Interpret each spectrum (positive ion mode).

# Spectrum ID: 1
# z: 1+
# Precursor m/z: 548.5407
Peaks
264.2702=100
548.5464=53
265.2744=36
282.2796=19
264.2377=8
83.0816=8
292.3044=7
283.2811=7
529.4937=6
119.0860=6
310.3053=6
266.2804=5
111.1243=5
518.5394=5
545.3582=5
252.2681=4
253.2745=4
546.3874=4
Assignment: Head-group and chain ions give ceramide: Cer 18:1;O2/18:0, C36H71NO3, [M+H-H2O]+. RT = 11.8 min.
Annotated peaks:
  m/z 548.5464 C36H70NO2+ precursor
  m/z 282.2796 C18H36NO+
  m/z 264.2702 C18H34N+
  m/z 252.2681 C17H34N+
  m/z 119.0860 C9H11+

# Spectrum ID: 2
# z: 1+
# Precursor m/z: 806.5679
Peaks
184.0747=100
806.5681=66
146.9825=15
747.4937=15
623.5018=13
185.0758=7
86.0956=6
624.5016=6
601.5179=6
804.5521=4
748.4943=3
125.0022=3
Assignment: C46H81NO8P+; most likely C46H80NO8P as [M+H]+. No structure assigned. (p = 0.95). RT = 11.9 min.
Annotated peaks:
  m/z 806.5681 C46H81NO8P+ precursor
  m/z 747.4937 C43H72O8P+ (loss of C3H9N)
  m/z 601.5179 C39H69O4+
  m/z 86.0956 C5H12N+

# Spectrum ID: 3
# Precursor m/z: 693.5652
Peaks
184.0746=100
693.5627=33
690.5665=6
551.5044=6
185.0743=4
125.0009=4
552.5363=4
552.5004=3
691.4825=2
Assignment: Unassigned. RT = 12.1 min

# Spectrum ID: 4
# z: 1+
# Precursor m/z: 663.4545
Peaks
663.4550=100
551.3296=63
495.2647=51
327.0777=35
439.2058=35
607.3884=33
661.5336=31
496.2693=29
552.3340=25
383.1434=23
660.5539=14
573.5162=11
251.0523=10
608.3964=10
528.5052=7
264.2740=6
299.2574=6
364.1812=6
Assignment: Formula C42H63O4P, ion [M+H]+. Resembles Tris(2,4-di-tert-butylphenyl)phosphate (CC(C)(C)c1ccc(OP(=O)(Oc2ccc(C(C)(C)C)cc2C(C)(C)C)Oc2ccc(C(C)(C)C)cc2C(C)(C)C)c(C(C)(C)C)c1) but not peak for peak; possibly an isomer. RT = 12.2 min.
Annotated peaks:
  m/z 663.4550 C42H64O4P+ precursor
  m/z 607.3884 C38H56O4P+ (loss of C4H8)
  m/z 551.3296 C34H48O4P+
  m/z 495.2647 C30H40O4P+
  m/z 439.2058 C26H32O4P+
  m/z 383.1434 C22H24O4P+

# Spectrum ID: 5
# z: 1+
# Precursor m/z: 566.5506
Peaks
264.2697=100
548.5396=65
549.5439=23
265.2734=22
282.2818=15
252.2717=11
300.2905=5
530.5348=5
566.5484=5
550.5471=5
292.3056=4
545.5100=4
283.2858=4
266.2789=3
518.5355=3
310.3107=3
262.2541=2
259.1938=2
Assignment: ceramide; Cer 18:1;O2/18:0; C36H71NO3; [M+H]+. Double-bond positions are not determined. RT = 12.3 min.
Annotated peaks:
  m/z 566.5484 C36H72NO3+ precursor
  m/z 548.5396 C36H70NO2+ (loss of H2O)
  m/z 300.2905 C18H38NO2+
  m/z 264.2697 C18H34N+

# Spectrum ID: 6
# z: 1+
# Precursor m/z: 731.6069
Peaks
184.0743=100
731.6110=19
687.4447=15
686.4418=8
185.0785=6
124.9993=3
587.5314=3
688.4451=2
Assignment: sphingomyelin; SM 36:1;O2; C41H83N2O6P; [M+H]+. RT = 12.3 min

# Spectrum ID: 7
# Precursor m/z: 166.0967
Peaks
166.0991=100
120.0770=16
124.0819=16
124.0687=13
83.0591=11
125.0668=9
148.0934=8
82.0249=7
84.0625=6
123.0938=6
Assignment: Unassigned. RT = 12.3 min

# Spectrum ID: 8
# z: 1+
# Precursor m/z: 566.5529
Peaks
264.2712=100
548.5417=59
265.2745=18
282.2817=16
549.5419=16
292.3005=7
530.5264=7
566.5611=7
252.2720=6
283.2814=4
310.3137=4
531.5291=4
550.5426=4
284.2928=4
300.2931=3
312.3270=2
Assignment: Level 3: Cer 18:1;O2/18:0 | C36H71NO3 | [M+H]+. RT = 12.3 min.
Annotated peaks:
  m/z 548.5417 C36H70NO2+ (loss of H2O)
  m/z 530.5264 C36H68NO+ (loss of 2 H2O)
  m/z 292.3005 C20H38N+

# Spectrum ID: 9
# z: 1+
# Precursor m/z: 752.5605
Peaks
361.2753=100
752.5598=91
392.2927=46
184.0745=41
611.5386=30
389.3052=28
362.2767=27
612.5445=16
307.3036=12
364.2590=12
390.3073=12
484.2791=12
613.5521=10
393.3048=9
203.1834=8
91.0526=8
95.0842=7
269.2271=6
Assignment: Composition C43H79NO7P+; not identified further. Class: Glycerophospholipids. (p = 1.00). RT = 12.3 min.
Annotated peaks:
  m/z 752.5598 C43H79NO7P+ precursor
  m/z 612.5445 C37H75NO3P+
  m/z 611.5386 C41H71O3+
  m/z 484.2791 C25H43NO6P+
  m/z 389.3052 C25H41O3+
  m/z 364.2590 C18H39NO4P+
  m/z 361.2753 C23H37O3+
  m/z 269.2271 C20H29+
  m/z 95.0842 C7H11+

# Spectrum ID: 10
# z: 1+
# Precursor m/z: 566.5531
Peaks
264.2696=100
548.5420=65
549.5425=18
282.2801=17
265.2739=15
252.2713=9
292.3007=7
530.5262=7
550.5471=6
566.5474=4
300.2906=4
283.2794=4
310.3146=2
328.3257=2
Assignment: Lipid: Cer 18:1;O2/18:0 (C36H71NO3, [M+H]+). RT = 12.3 min.
Annotated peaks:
  m/z 566.5474 C36H72NO3+ precursor
  m/z 548.5420 C36H70NO2+ (loss of H2O)
  m/z 530.5262 C36H68NO+ (loss of 2 H2O)
  m/z 300.2906 C18H38NO2+
  m/z 292.3007 C20H38N+
  m/z 282.2801 C18H36NO+
  m/z 264.2696 C18H34N+

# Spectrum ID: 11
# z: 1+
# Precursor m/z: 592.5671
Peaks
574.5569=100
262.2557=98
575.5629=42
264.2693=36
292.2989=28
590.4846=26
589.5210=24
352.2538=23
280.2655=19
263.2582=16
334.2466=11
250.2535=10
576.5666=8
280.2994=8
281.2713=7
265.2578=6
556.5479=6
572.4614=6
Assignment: Lipid: Cer 38:2;O2 (C38H73NO3, [M+H]+). RT = 12.3 min.
Annotated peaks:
  m/z 574.5569 C38H72NO2+ (loss of H2O)
  m/z 556.5479 C38H70NO+ (loss of 2 H2O)
  m/z 292.2989 C20H38N+
  m/z 280.2994 C19H38N+
  m/z 280.2655 C18H34NO+
  m/z 264.2693 C18H34N+
  m/z 250.2535 C17H32N+

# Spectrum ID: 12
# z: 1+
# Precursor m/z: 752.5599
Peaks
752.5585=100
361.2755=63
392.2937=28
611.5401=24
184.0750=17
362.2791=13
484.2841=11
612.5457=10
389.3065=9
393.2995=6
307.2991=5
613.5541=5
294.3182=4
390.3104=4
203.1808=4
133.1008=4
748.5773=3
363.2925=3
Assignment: Composition C43H79NO7P+; not identified further. (p = 1.00). RT = 12.3 min.
Annotated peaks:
  m/z 752.5585 C43H79NO7P+ precursor
  m/z 613.5541 C41H73O3+
  m/z 611.5401 C41H71O3+
  m/z 484.2841 C25H43NO6P+
  m/z 389.3065 C25H41O3+
  m/z 361.2755 C23H37O3+
  m/z 307.2991 C21H39O+
  m/z 203.1808 C15H23+
  m/z 184.0750 C12H10NO+
  m/z 133.1008 C10H13+

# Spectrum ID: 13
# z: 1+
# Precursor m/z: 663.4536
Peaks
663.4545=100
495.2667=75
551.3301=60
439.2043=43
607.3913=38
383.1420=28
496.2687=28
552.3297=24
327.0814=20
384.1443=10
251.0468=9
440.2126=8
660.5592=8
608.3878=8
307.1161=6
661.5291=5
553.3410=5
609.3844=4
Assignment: C42H63O4P, [M+H]+: Tris(2,4-di-tert-butylphenyl)phosphate or an isomer (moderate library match). CC(C)(C)c1ccc(OP(=O)(Oc2ccc(C(C)(C)C)cc2C(C)(C)C)Oc2ccc(C(C)(C)C)cc2C(C)(C)C)c(C(C)(C)C)c1. RT = 12.3 min.
Annotated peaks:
  m/z 663.4545 C42H64O4P+ precursor
  m/z 607.3913 C38H56O4P+ (loss of C4H8)
  m/z 551.3301 C34H48O4P+
  m/z 495.2667 C30H40O4P+
  m/z 439.2043 C26H32O4P+
  m/z 383.1420 C22H24O4P+

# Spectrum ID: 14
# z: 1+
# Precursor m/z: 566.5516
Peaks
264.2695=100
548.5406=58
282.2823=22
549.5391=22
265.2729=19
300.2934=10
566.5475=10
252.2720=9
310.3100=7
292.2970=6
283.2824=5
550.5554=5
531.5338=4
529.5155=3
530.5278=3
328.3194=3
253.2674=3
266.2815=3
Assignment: Level 3: Cer 18:1;O2/18:0 | C36H71NO3 | [M+H]+. RT = 12.3 min.
Annotated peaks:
  m/z 566.5475 C36H72NO3+ precursor
  m/z 548.5406 C36H70NO2+ (loss of H2O)
  m/z 310.3100 C20H40NO+
  m/z 292.2970 C20H38N+
  m/z 264.2695 C18H34N+

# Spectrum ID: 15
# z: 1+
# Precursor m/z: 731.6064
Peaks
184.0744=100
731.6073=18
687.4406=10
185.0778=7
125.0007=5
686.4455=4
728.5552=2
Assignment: Level 3: SM 36:1;O2 | C41H83N2O6P | [M+H]+. RT = 12.4 min.
Annotated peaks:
  m/z 731.6073 C41H84N2O6P+ precursor
  m/z 125.0007 C2H6O4P+

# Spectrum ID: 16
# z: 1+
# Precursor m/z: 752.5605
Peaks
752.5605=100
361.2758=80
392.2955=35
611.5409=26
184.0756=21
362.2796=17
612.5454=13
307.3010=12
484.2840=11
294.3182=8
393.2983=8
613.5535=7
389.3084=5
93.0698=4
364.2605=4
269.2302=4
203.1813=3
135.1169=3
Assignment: Composition C43H79NO7P+; not identified further. Class: Glycerophospholipids. (p = 1.00). RT = 12.4 min.
Annotated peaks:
  m/z 752.5605 C43H79NO7P+ precursor
  m/z 613.5535 C41H73O3+
  m/z 612.5454 C37H75NO3P+
  m/z 611.5409 C41H71O3+
  m/z 484.2840 C25H43NO6P+
  m/z 361.2758 C23H37O3+
  m/z 307.3010 C21H39O+
  m/z 294.3182 C20H40N+
  m/z 184.0756 C12H10NO+
  m/z 93.0698 C7H9+

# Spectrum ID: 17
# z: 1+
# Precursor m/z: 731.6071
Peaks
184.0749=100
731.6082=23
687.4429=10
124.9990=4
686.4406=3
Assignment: Level 3: SM 36:1;O2 | C41H83N2O6P | [M+H]+. RT = 12.4 min

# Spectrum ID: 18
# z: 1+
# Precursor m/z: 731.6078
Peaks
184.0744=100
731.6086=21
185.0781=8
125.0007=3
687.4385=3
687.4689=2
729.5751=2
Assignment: sphingomyelin; SM 36:1;O2; C41H83N2O6P; [M+H]+. RT = 12.4 min

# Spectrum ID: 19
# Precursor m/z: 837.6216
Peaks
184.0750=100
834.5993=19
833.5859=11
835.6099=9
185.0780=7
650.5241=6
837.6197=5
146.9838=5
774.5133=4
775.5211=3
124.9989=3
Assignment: No annotation. RT = 12.6 min

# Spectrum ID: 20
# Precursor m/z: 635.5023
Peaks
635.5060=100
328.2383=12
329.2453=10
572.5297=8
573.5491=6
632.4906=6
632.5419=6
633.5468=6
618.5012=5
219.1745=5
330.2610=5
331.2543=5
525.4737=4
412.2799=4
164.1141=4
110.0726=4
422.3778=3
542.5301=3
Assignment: Not annotated. RT = 12.6 min

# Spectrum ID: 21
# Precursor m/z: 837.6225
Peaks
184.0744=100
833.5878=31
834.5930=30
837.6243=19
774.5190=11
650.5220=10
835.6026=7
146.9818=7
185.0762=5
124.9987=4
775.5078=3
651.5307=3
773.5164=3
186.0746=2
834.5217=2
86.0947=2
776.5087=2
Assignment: No confident match or formula. RT = 12.9 min

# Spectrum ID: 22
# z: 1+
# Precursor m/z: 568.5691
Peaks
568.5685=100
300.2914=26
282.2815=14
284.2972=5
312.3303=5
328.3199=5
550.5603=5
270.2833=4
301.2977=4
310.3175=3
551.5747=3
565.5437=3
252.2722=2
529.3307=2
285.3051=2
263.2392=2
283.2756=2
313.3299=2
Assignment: Composition C36H74NO3+; not identified further. (p = 0.92). RT = 13.0 min.
Annotated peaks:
  m/z 568.5685 C36H74NO3+ precursor
  m/z 550.5603 C36H72NO2+ (loss of H2O)
  m/z 328.3199 C20H42NO2+
  m/z 300.2914 C18H38NO2+
  m/z 284.2972 C18H38NO+
  m/z 282.2815 C18H36NO+
  m/z 263.2392 C18H31O+

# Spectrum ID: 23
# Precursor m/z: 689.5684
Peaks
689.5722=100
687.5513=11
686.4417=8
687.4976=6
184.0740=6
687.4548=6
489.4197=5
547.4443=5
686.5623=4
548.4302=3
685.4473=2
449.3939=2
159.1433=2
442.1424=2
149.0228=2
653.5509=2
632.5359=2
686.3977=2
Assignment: No annotation. RT = 13.0 min

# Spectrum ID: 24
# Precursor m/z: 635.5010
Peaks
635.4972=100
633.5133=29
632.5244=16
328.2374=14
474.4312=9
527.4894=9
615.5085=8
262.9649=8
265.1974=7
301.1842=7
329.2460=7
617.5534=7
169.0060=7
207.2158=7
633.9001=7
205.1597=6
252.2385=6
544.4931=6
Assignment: No annotation. RT = 13.1 min

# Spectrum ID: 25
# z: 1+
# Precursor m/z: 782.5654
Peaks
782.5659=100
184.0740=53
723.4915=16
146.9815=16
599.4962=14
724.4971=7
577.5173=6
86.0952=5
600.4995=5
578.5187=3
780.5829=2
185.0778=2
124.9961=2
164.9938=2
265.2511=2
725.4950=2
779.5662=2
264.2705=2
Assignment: Composition C42H82NNaO8P+; not identified further. Class: Glycerophospholipids. (p = 0.97). RT = 13.1 min.
Annotated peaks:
  m/z 782.5659 C42H82NNaO8P+ precursor
  m/z 723.4915 C39H73NaO8P+ (loss of C3H9N)
  m/z 146.9815 C2H5NaO4P+
  m/z 86.0952 C5H12N+

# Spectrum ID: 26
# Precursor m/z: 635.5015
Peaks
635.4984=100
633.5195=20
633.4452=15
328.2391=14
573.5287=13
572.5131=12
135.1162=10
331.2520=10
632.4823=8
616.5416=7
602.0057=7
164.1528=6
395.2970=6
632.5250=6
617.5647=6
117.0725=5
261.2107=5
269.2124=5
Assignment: No annotation. RT = 13.2 min

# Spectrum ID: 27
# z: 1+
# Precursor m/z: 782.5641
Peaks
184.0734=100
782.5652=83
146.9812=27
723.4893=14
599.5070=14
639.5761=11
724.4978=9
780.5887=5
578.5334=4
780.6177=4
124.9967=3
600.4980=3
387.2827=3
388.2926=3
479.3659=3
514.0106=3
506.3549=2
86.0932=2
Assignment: Composition C42H82NNaO8P+; not identified further. (p = 0.97). RT = 13.3 min.
Annotated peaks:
  m/z 782.5652 C42H82NNaO8P+ precursor
  m/z 723.4893 C39H73NaO8P+ (loss of C3H9N)
  m/z 599.5070 C39H67O4+
  m/z 578.5334 C40H68NO+
  m/z 146.9812 C2H5NaO4P+

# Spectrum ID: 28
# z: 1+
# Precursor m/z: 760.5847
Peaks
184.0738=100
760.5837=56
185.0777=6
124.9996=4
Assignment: [M+H]+ of PC 34:1, C42H82NO8P (rule-based lipid annotation). RT = 13.3 min.
Annotated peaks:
  m/z 760.5837 C42H83NO8P+ precursor
  m/z 184.0738 C5H15NO4P+

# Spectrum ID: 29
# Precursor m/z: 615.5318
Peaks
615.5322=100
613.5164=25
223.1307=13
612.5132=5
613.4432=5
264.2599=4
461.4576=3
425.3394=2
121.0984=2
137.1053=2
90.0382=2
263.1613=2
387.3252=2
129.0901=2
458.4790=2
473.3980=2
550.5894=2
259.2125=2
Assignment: Unassigned. RT = 13.4 min

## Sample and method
Organism: Mus musculus
Acquired on: maXis
Run details: health: obese no IgA; antibiotics: none; time: 11 months; treatment: high-fat diet; extract: ethanol-water (9:1); genotype: Iga knockout; method: reverse phase C18, ESI positive, maXis Impact HD; material: feces; strain: C57Bl/6
Data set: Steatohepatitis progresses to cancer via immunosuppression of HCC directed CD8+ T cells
